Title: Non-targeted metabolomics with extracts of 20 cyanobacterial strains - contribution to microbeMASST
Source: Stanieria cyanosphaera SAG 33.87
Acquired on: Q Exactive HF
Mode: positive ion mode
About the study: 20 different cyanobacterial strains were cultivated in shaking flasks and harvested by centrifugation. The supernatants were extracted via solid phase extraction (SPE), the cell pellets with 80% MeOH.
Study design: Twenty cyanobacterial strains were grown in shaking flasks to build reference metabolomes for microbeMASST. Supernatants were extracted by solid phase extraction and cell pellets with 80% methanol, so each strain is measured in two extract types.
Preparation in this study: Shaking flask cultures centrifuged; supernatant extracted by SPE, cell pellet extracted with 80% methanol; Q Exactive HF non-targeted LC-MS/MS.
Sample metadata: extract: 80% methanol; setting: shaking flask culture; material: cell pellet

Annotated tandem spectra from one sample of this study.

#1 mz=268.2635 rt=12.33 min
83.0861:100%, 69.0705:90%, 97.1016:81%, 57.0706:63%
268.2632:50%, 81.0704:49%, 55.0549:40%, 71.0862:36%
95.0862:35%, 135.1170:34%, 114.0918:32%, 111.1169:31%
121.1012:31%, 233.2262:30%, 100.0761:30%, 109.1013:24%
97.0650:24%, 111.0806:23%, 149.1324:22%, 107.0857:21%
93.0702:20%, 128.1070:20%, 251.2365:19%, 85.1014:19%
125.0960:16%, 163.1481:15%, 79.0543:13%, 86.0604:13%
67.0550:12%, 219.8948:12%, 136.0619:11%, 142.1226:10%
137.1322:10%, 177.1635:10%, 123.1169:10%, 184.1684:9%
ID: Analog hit: FA 18:1 amide | [M+H]+ | delta -14.0157 | -CH2. 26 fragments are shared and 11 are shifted. Likely C17H33NO, observed as [M+H]+. Suggests one CH2 fewer (demethylated form or lower homolog).
Peak assignments: 268.2632 precursor; 233.2262 C17H29+ (loss of H2O + NH3); 142.1226 C8H16NO+; 137.1322 C10H17+; 135.1170 C10H15+; 128.1070 C7H14NO+; 125.0960 C8H13O+; 123.1169 C9H15+; 121.1012 C9H13+; 114.0918 C6H12NO+; 111.1169 C8H15+; 111.0806 C7H11O+; 109.1013 C8H13+; 107.0857 C8H11+; 100.0761 C5H10NO+; 97.1016 C7H13+; 97.0650 C6H9O+; 95.0862 C7H11+; 93.0702 C7H9+; 86.0604 C4H8NO+; 85.1014 C6H13+; 83.0861 C6H11+; 81.0704 C6H9+; 79.0543 C6H7+; 71.0862 C5H11+; 69.0705 C5H9+; 67.0550 C5H7+; 57.0706 C4H9+; 55.0549 C4H7+

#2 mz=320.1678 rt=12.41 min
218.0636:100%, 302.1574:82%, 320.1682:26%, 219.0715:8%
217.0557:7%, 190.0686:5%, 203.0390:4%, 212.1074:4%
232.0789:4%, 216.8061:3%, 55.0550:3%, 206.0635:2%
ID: Formula C18H25NO2S ([M+H]+), rings plus double bonds: 7. No structure assigned.
Peak assignments: 320.1682 precursor; 302.1574 C18H24NOS+ (loss of H2O); 218.0636 C12H12NOS+; 212.1074 C14H14NO+; 190.0686 C11H12NS+

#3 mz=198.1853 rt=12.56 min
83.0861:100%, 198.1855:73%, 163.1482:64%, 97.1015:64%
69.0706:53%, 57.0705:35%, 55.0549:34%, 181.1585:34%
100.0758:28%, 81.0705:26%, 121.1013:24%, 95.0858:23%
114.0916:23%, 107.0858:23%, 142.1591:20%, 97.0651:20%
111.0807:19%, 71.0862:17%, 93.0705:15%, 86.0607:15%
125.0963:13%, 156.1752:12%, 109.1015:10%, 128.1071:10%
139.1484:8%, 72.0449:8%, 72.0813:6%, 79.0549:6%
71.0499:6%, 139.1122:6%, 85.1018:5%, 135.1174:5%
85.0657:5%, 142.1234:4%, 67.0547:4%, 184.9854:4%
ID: Ion formula C12H24NO+; adduct and structure open. Class: Fatty Acyls.
Peak assignments: 198.1855 precursor; 181.1585 C12H21O+ (loss of NH3); 163.1482 C12H19+ (loss of H2O + NH3); 156.1752 C10H22N+ (loss of C2H2O); 142.1591 C9H20N+ (loss of C3H4O); 142.1234 C8H16NO+ (loss of C4H8); 139.1484 C10H19+ (loss of C2H5NO); 139.1122 C9H15O+ (loss of C3H9N); 135.1174 C10H15+ (loss of C2H9NO); 128.1071 C7H14NO+ (loss of C5H10); 125.0963 C8H13O+ (loss of C4H11N); 121.1013 C9H13+ (loss of C3H11NO); 114.0916 C6H12NO+ (loss of C6H12); 111.0807 C7H11O+ (loss of C5H13N); 109.1015 C8H13+ (loss of C4H11NO); 107.0858 C8H11+ (loss of C4H13NO); 100.0758 C5H10NO+ (loss of C7H14); 97.1015 C7H13+; 97.0651 C6H9O+; 95.0858 C7H11+; 93.0705 C7H9+; 86.0607 C4H8NO+; 85.1018 C6H13+; 85.0657 C5H9O+; 83.0861 C6H11+; 81.0705 C6H9+; 79.0549 C6H7+; 72.0813 C4H10N+; 72.0449 C3H6NO+; 71.0862 C5H11+; 71.0499 C4H7O+; 69.0706 C5H9+; 67.0547 C5H7+; 57.0705 C4H9+; 55.0549 C4H7+
Candidates for C12H25NO2 [M+H-H2O]+, with the chance of each: 0.07 3-hydroxydodecanamide, CCCCCCCCCC(O)CC(N)=O; 0.03 CCCCCCC(O)CCCCC(N)=O (in silico); 0.90 none of these

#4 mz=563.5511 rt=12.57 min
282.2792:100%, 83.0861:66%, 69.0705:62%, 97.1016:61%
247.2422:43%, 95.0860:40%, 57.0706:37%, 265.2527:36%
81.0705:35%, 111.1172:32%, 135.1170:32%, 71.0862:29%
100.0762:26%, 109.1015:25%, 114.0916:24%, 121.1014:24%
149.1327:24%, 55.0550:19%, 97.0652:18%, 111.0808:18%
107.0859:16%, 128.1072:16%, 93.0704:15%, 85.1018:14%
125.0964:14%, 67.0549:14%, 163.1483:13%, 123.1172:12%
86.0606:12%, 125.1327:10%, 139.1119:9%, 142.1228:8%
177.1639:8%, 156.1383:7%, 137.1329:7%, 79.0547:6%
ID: Ion formula C36H71N2O2+; adduct and structure open. Class: Fatty Acyls.
Peak assignments: 282.2792 C18H36NO+; 265.2527 C18H33O+; 247.2422 C18H31+; 177.1639 C13H21+; 163.1483 C12H19+; 156.1383 C9H18NO+; 149.1327 C11H17+; 142.1228 C8H16NO+; 139.1119 C9H15O+; 137.1329 C10H17+; 135.1170 C10H15+; 128.1072 C7H14NO+; 125.1327 C9H17+; 125.0964 C8H13O+; 123.1172 C9H15+; 121.1014 C9H13+; 114.0916 C6H12NO+; 111.1172 C8H15+; 111.0808 C7H11O+; 109.1015 C8H13+; 107.0859 C8H11+; 100.0762 C5H10NO+; 97.1016 C7H13+; 97.0652 C6H9O+; 95.0860 C7H11+; 93.0704 C7H9+; 86.0606 C4H8NO+; 85.1018 C6H13+; 83.0861 C6H11+; 81.0705 C6H9+; 79.0547 C6H7+; 71.0862 C5H11+; 69.0705 C5H9+; 67.0549 C5H7+; 57.0706 C4H9+; 55.0550 C4H7+

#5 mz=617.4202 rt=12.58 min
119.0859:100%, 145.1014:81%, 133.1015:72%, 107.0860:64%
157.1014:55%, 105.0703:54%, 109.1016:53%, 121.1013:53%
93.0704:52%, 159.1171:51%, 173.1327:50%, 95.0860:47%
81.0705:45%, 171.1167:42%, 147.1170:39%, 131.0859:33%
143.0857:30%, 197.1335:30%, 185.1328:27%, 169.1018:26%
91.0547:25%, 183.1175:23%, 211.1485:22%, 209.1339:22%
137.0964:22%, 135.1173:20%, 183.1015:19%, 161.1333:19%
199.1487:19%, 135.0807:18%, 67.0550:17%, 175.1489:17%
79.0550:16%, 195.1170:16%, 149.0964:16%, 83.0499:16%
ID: Ion formula C40H57O5+; adduct and structure open. Class: Prenol lipids.
Peak assignments: 211.1485 C16H19+; 209.1339 C16H17+; 199.1487 C15H19+; 197.1335 C15H17+; 195.1170 C15H15+; 185.1328 C14H17+; 183.1175 C14H15+; 183.1015 C10H15O3+; 175.1489 C13H19+; 173.1327 C13H17+; 171.1167 C13H15+; 169.1018 C13H13+; 161.1333 C12H17+; 159.1171 C12H15+; 157.1014 C12H13+; 149.0964 C10H13O+; 147.1170 C11H15+; 145.1014 C11H13+; 143.0857 C11H11+; 137.0964 C9H13O+; 135.1173 C10H15+; 135.0807 C9H11O+; 133.1015 C10H13+; 131.0859 C10H11+; 121.1013 C9H13+; 119.0859 C9H11+; 109.1016 C8H13+; 107.0860 C8H11+; 105.0703 C8H9+; 95.0860 C7H11+; 93.0704 C7H9+; 91.0547 C7H7+; 83.0499 C5H7O+; 81.0705 C6H9+; 79.0550 C6H7+; 67.0550 C5H7+

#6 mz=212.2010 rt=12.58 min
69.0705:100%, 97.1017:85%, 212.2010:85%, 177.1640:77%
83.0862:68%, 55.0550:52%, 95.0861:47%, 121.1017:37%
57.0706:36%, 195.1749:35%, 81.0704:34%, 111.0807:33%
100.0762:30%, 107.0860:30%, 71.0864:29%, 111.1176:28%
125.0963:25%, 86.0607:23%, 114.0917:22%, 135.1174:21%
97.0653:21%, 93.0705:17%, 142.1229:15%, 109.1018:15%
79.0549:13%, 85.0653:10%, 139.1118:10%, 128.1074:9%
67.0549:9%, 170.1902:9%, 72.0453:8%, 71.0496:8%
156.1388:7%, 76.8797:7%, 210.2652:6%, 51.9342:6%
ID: Ion formula C13H26NO+; adduct and structure open.
Peak assignments: 212.2010 precursor; 195.1749 C13H23O+ (loss of NH3); 177.1640 C13H21+ (loss of H2O + NH3); 170.1902 C11H24N+ (loss of C2H2O); 156.1388 C9H18NO+ (loss of C4H8); 142.1229 C8H16NO+ (loss of C5H10); 139.1118 C9H15O+ (loss of C4H11N); 135.1174 C10H15+ (loss of C3H11NO); 128.1074 C7H14NO+ (loss of C6H12); 125.0963 C8H13O+ (loss of C5H13N); 114.0917 C6H12NO+ (loss of C7H14); 111.1176 C8H15+; 111.0807 C7H11O+; 109.1018 C8H13+; 107.0860 C8H11+; 100.0762 C5H10NO+; 97.1017 C7H13+; 97.0653 C6H9O+; 95.0861 C7H11+; 93.0705 C7H9+; 86.0607 C4H8NO+; 85.0653 C5H9O+; 83.0862 C6H11+; 81.0704 C6H9+; 79.0549 C6H7+; 72.0453 C3H6NO+; 71.0864 C5H11+; 71.0496 C4H7O+; 69.0705 C5H9+; 67.0549 C5H7+; 57.0706 C4H9+; 55.0550 C4H7+

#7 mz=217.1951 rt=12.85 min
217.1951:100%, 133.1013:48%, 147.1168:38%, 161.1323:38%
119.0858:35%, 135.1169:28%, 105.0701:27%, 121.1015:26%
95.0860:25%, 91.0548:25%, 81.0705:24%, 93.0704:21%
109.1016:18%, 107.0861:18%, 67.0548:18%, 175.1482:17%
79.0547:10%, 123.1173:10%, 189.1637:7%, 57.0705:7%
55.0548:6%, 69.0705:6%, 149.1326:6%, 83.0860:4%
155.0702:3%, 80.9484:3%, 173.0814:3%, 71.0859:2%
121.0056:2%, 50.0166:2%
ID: Ion formula C16H25+; adduct and structure open. May be an in-source fragment.
Peak assignments: 217.1951 precursor; 189.1637 C14H21+ (loss of C2H4); 175.1482 C13H19+ (loss of C3H6); 161.1323 C12H17+ (loss of C4H8); 149.1326 C11H17+ (loss of C5H8); 147.1168 C11H15+ (loss of C5H10); 135.1169 C10H15+ (loss of C6H10); 133.1013 C10H13+ (loss of C6H12); 123.1173 C9H15+ (loss of C7H10); 121.1015 C9H13+ (loss of C7H12); 119.0858 C9H11+ (loss of C7H14); 109.1016 C8H13+; 107.0861 C8H11+; 105.0701 C8H9+; 95.0860 C7H11+; 93.0704 C7H9+; 91.0548 C7H7+; 83.0860 C6H11+; 81.0705 C6H9+; 79.0547 C6H7+; 71.0859 C5H11+; 69.0705 C5H9+; 67.0548 C5H7+; 57.0705 C4H9+; 55.0548 C4H7+

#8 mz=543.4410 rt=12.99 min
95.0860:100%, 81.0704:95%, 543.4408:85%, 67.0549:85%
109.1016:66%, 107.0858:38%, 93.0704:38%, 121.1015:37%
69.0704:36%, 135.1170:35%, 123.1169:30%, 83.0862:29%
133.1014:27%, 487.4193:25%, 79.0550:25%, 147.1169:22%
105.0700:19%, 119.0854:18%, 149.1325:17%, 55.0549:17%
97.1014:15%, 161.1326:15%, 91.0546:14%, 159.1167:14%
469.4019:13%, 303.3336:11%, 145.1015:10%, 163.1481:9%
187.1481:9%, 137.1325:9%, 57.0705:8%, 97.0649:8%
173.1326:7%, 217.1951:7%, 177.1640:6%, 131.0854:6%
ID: Ion formula C35H59O4+; adduct and structure open. Class: Glycerolipids.
Peak assignments: 543.4408 precursor; 217.1951 C16H25+; 187.1481 C14H19+; 177.1640 C13H21+; 173.1326 C13H17+; 163.1481 C12H19+; 161.1326 C12H17+; 159.1167 C12H15+; 149.1325 C11H17+; 147.1169 C11H15+; 145.1015 C11H13+; 137.1325 C10H17+; 135.1170 C10H15+; 133.1014 C10H13+; 131.0854 C10H11+; 123.1169 C9H15+; 121.1015 C9H13+; 119.0854 C9H11+; 109.1016 C8H13+; 107.0858 C8H11+; 105.0700 C8H9+; 97.1014 C7H13+; 97.0649 C6H9O+; 95.0860 C7H11+; 93.0704 C7H9+; 91.0546 C7H7+; 83.0862 C6H11+; 81.0704 C6H9+; 79.0550 C6H7+; 69.0704 C5H9+; 67.0549 C5H7+; 57.0705 C4H9+; 55.0549 C4H7+

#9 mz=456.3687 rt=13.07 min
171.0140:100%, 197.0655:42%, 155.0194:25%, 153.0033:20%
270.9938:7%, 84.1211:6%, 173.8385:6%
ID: Unassigned.

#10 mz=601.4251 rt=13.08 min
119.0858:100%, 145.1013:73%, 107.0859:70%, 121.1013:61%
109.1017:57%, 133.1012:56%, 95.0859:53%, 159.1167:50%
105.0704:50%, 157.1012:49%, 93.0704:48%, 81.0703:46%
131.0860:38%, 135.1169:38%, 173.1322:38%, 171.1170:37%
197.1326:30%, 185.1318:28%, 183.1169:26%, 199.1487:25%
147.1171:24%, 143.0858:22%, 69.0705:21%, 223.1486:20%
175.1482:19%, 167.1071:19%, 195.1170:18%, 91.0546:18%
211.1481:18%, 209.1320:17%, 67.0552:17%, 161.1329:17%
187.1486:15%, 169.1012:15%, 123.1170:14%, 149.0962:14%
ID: Ion formula C40H57O4+; adduct and structure open. Class: Prenol lipids.
Peak assignments: 223.1486 C17H19+; 211.1481 C16H19+; 199.1487 C15H19+; 197.1326 C15H17+; 195.1170 C15H15+; 187.1486 C14H19+; 183.1169 C14H15+; 175.1482 C13H19+; 173.1322 C13H17+; 171.1170 C13H15+; 169.1012 C13H13+; 167.1071 C10H15O2+; 161.1329 C12H17+; 159.1167 C12H15+; 157.1012 C12H13+; 149.0962 C10H13O+; 147.1171 C11H15+; 145.1013 C11H13+; 143.0858 C11H11+; 135.1169 C10H15+; 133.1012 C10H13+; 131.0860 C10H11+; 123.1170 C9H15+; 121.1013 C9H13+; 119.0858 C9H11+; 109.1017 C8H13+; 107.0859 C8H11+; 105.0704 C8H9+; 95.0859 C7H11+; 93.0704 C7H9+; 91.0546 C7H7+; 81.0703 C6H9+; 69.0705 C5H9+; 67.0552 C5H7+

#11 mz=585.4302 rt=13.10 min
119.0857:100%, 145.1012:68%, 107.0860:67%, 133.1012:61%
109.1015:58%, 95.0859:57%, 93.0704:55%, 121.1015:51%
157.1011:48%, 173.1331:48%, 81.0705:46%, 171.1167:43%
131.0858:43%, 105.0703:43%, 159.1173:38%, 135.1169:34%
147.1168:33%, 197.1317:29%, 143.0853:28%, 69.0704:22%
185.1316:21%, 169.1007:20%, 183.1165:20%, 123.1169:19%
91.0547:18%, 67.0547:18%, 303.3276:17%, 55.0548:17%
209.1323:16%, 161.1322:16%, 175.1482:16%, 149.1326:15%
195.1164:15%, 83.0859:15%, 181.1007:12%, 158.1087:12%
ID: Level 3: C40H56O3 | [M+H]+ | Antheraxanthin or isomer | CC(C=CC=C(C)C=CC1=C(C)CC(O)CC1(C)C)=CC=CC=C(C)C=CC=C(C)C=CC12OC1(C)CC(O)CC2(C)C. Belongs to Lipids and lipid-like molecules / Prenol lipids.
Peak assignments: 209.1323 C16H17+; 183.1165 C14H15+; 175.1482 C13H19+; 173.1331 C13H17+; 171.1167 C13H15+; 169.1007 C13H13+; 161.1322 C12H17+; 159.1173 C12H15+; 158.1087 C12H14+•; 157.1011 C12H13+; 147.1168 C11H15+; 145.1012 C11H13+; 143.0853 C11H11+; 135.1169 C10H15+; 133.1012 C10H13+; 131.0858 C10H11+; 121.1015 C9H13+; 119.0857 C9H11+; 109.1015 C8H13+; 107.0860 C8H11+; 105.0703 C8H9+; 95.0859 C7H11+; 93.0704 C7H9+

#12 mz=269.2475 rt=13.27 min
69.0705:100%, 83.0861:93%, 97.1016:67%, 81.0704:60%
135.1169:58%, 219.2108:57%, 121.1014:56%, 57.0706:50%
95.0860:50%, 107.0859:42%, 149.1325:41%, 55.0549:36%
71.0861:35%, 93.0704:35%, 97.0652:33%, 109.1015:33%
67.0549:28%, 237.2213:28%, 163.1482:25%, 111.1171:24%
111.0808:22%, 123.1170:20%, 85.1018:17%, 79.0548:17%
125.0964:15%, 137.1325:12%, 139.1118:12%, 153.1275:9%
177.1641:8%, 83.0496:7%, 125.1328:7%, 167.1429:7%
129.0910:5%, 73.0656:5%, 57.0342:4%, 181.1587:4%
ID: Ion formula C17H33O2+; adduct and structure open. Class: Fatty Acyls.
Peak assignments: 237.2213 C16H29O+ (loss of CH4O); 219.2108 C16H27+ (loss of CH6O2); 181.1587 C12H21O+ (loss of C5H12O); 167.1429 C11H19O+; 153.1275 C10H17O+; 139.1118 C9H15O+; 137.1325 C10H17+; 135.1169 C10H15+; 129.0910 C7H13O2+; 125.1328 C9H17+; 125.0964 C8H13O+; 123.1170 C9H15+; 121.1014 C9H13+; 111.1171 C8H15+; 111.0808 C7H11O+; 109.1015 C8H13+; 107.0859 C8H11+; 97.1016 C7H13+; 97.0652 C6H9O+; 95.0860 C7H11+; 93.0704 C7H9+; 85.1018 C6H13+; 83.0861 C6H11+; 83.0496 C5H7O+; 81.0704 C6H9+; 79.0548 C6H7+; 73.0656 C4H9O+; 71.0861 C5H11+; 69.0705 C5H9+; 67.0549 C5H7+; 57.0706 C4H9+; 57.0342 C3H5O+; 55.0549 C4H7+
Candidates for C17H34O3 [M+H-H2O]+, with the chance of each: 0.07 methyl 7-hydroxyhexadecanoate, CCCCCCCCCC(O)CCCCCC(=O)OC; 0.07 methyl 10-hydroxyhexadecanoate, CCCCCCC(O)CCCCCCCCC(=O)OC; 0.06 methyl 8-hydroxyhexadecanoate, CCCCCCCCC(O)CCCCCCC(=O)OC; 0.05 methyl 6-hydroxyhexadecanoate, CCCCCCCCCCC(O)CCCCC(=O)OC; 0.03 methyl 9-hydroxyhexadecanoate, CCCCCCCC(O)CCCCCCCC(=O)OC; 0.72 none of these

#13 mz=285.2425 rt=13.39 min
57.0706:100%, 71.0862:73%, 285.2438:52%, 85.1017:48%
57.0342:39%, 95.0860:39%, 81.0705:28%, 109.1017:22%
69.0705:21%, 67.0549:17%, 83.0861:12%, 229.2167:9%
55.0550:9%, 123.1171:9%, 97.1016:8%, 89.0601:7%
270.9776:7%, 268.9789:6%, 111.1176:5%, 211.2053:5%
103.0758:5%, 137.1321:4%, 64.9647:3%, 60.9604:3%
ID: Ion formula C17H33O3+; adduct and structure open. Class: Glycerolipids.
Peak assignments: 285.2438 precursor; 229.2167 C14H29O2+ (loss of C3H4O); 211.2053 C14H27O+ (loss of C3H6O2); 137.1321 C10H17+; 123.1171 C9H15+; 111.1176 C8H15+; 109.1017 C8H13+; 103.0758 C5H11O2+; 97.1016 C7H13+; 95.0860 C7H11+; 85.1017 C6H13+; 83.0861 C6H11+; 81.0705 C6H9+; 71.0862 C5H11+; 69.0705 C5H9+; 67.0549 C5H7+; 57.0706 C4H9+; 57.0342 C3H5O+; 55.0550 C4H7+

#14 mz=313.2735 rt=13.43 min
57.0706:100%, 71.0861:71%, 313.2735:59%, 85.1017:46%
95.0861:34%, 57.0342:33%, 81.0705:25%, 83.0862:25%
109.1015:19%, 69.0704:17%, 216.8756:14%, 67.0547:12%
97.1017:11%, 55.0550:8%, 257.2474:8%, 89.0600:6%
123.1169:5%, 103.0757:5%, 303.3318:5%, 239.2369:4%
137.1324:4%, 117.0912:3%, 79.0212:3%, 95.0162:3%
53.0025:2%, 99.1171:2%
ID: Ion formula C19H37O3+; adduct and structure open. Class: Glycerolipids.
Peak assignments: 313.2735 precursor; 257.2474 C16H33O2+ (loss of C3H4O); 123.1169 C9H15+; 109.1015 C8H13+; 103.0757 C5H11O2+; 97.1017 C7H13+; 95.0861 C7H11+; 85.1017 C6H13+; 83.0862 C6H11+; 81.0705 C6H9+; 71.0861 C5H11+; 69.0704 C5H9+; 67.0547 C5H7+; 57.0706 C4H9+; 57.0342 C3H5O+; 55.0550 C4H7+

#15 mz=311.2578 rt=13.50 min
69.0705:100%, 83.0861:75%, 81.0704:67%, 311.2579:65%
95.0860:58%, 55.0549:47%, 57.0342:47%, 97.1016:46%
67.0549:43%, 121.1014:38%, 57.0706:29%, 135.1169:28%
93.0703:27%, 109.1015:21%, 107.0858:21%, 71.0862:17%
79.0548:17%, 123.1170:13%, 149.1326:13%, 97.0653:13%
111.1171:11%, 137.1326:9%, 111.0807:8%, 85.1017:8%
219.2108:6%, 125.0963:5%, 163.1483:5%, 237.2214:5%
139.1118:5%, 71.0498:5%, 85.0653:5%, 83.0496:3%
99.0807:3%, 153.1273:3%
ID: Ion formula C19H35O3+; adduct and structure open. Class: Glycerolipids.
Peak assignments: 311.2579 precursor; 237.2214 C16H29O+ (loss of C3H6O2); 219.2108 C16H27+ (loss of C3H8O3); 163.1483 C12H19+; 149.1326 C11H17+; 139.1118 C9H15O+; 137.1326 C10H17+; 135.1169 C10H15+; 125.0963 C8H13O+; 123.1170 C9H15+; 121.1014 C9H13+; 111.1171 C8H15+; 111.0807 C7H11O+; 109.1015 C8H13+; 107.0858 C8H11+; 97.1016 C7H13+; 97.0653 C6H9O+; 95.0860 C7H11+; 93.0703 C7H9+; 85.1017 C6H13+; 85.0653 C5H9O+; 83.0861 C6H11+; 81.0704 C6H9+; 79.0548 C6H7+; 71.0862 C5H11+; 71.0498 C4H7O+; 69.0705 C5H9+; 67.0549 C5H7+; 57.0706 C4H9+; 57.0342 C3H5O+; 55.0549 C4H7+

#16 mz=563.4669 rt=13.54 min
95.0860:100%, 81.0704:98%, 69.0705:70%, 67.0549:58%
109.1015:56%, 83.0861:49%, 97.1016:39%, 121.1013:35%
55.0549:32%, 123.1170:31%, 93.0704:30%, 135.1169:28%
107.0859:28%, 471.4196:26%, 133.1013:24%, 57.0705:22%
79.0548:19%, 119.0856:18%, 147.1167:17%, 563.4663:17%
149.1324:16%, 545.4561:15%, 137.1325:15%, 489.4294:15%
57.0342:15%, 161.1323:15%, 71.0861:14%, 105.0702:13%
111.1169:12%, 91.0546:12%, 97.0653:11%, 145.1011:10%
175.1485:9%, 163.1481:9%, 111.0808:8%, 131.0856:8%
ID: Best ion formula, uncertain: C35H63O5+.
Peak assignments: 563.4663 precursor; 175.1485 C13H19+; 163.1481 C12H19+; 161.1323 C12H17+; 149.1324 C11H17+; 147.1167 C11H15+; 145.1011 C11H13+; 137.1325 C10H17+; 135.1169 C10H15+; 133.1013 C10H13+; 131.0856 C10H11+; 123.1170 C9H15+; 121.1013 C9H13+; 119.0856 C9H11+; 111.1169 C8H15+; 111.0808 C7H11O+; 109.1015 C8H13+; 107.0859 C8H11+; 105.0702 C8H9+; 97.1016 C7H13+; 97.0653 C6H9O+; 95.0860 C7H11+; 93.0704 C7H9+; 91.0546 C7H7+; 83.0861 C6H11+; 81.0704 C6H9+; 79.0548 C6H7+; 71.0861 C5H11+; 69.0705 C5H9+; 67.0549 C5H7+; 57.0705 C4H9+; 57.0342 C3H5O+; 55.0549 C4H7+

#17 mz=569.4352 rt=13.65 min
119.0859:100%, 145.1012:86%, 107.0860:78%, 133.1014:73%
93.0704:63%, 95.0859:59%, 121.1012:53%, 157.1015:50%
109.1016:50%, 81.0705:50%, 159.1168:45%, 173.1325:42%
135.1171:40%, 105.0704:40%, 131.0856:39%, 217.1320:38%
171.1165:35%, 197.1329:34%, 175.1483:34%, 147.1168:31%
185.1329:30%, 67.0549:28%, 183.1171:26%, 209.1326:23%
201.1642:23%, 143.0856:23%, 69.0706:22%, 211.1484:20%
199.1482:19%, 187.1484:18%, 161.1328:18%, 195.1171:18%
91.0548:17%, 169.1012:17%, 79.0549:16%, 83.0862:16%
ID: [M+H]+ of C40H56O2. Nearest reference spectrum Zeaxanthin, C(=CC=C(C)C=CC1=C(C)CC(O)CC1(C)C)C(C)=CC=CC=C(C)C=CC=C(C)C=CC1=C(C)CC(O)CC1(C)C; the fit is partial, so an isomer is as likely. Class: Lipids and lipid-like molecules / Prenol lipids.
Peak assignments: 211.1484 C16H19+; 209.1326 C16H17+; 201.1642 C15H21+; 199.1482 C15H19+; 197.1329 C15H17+; 195.1171 C15H15+; 187.1484 C14H19+; 185.1329 C14H17+; 183.1171 C14H15+; 175.1483 C13H19+; 173.1325 C13H17+; 171.1165 C13H15+; 169.1012 C13H13+; 161.1328 C12H17+; 159.1168 C12H15+; 157.1015 C12H13+; 147.1168 C11H15+; 145.1012 C11H13+; 143.0856 C11H11+; 135.1171 C10H15+; 133.1014 C10H13+; 131.0856 C10H11+; 121.1012 C9H13+; 119.0859 C9H11+; 109.1016 C8H13+; 107.0860 C8H11+; 105.0704 C8H9+; 95.0859 C7H11+; 93.0704 C7H9+

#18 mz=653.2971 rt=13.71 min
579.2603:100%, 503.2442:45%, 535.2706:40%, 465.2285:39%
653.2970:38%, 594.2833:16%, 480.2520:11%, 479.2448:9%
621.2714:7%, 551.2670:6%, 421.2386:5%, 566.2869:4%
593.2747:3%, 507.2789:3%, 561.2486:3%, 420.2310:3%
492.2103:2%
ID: Likely formula C37H40N4O7 ([M+H]+, ion C37H41N4O7+). Class: Tetrapyrroles and derivatives.
Peak assignments: 653.2970 precursor; 621.2714 C36H37N4O6+ (loss of CH4O); 579.2603 C34H35N4O5+ (loss of C3H6O2); 551.2670 C33H35N4O4+; 421.2386 C27H33O4+
Candidates for C37H40N4O7 [M+H]+, with the chance of each: 0.30 C=Cc1c(C)c2cc3nc(c4c5nc(cc6[nH]c(cc1[nH]2)c(C)c6CC)C(C)=C5C(=O)OC4(OC)C(=O)OC)C(CCC(=O)OC)C3C; 0.24 C=Cc1c2[nH]c(c1C)C=C1N=C(C(=C(O)C(=O)OC)C3=NC(=CC4=NC(=C2)C(C)=C4CC)C(C)=C3C(=O)OC)C(CCC(=O)OC)C1C; 0.03 CCC1=C(C=O)c2cc3[nH]c(cc4nc(c5c6[nH]c(cc1n2)c(C)c6C(=O)C5(OC)C(=O)OC)C(CCC(=O)OC)C4C)c(C)c3CC (in silico); 0.43 none of these
